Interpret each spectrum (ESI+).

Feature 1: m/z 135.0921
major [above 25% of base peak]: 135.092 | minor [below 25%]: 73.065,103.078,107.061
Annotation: C8H11N2+; most likely C8H10N2 as [M+H]+. No structure assigned. Estimated probability 0.94. Retention 4.4 min. Energy setting: 30.
Ranked candidates for C8H10N2 [M+H]+: 14% 5,6,7,8-tetrahydroquinoxaline, c1cnc2c(n1)CCCC2; 13% 6,7-Dihydro-5-methyl-5H-cyclopenta[b]pyrazine, CC1CCc2nccnc21; 73% other

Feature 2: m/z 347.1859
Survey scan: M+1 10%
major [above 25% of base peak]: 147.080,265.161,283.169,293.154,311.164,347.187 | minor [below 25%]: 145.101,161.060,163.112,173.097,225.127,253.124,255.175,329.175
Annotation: Assigned ions: 311.164 C20H23O3+, 293.154 C20H21O2+, 147.080 C10H11O+. The ion is C20H27O5+. Estimated probability 0.99. Retention 4.2 min. Energy setting: 30.

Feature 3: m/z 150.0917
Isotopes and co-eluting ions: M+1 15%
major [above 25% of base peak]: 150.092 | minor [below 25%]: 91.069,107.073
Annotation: The ion is C9H12NO+. Estimated probability 0.97. Retention 3.8 min. Energy setting: 30.

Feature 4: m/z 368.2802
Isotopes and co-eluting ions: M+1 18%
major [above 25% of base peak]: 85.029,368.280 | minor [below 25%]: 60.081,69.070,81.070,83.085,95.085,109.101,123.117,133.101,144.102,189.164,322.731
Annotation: Main product ions: 123.117 C9H15+, 85.029 C4H5O2+, 60.081 C3H10N+. The ion is C21H38NO4+. Class: Fatty Acyls. Estimated probability 1.00. Retention 4.1 min. Energy setting: 30.

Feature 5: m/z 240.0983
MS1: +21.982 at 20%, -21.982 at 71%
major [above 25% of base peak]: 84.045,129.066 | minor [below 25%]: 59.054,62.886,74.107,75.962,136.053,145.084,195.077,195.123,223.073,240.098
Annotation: The ion is C10H14N3O4+. Class: Carboxylic acids and derivatives. Estimated probability 0.99. Retention 4.1 min. Energy setting: 30.

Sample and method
Acquired on: Thermo Q Exactive Plus Orbitrap
Run type: pooled QC
Method: HILIC, positive mode
Run details: material: Jejunum
Study: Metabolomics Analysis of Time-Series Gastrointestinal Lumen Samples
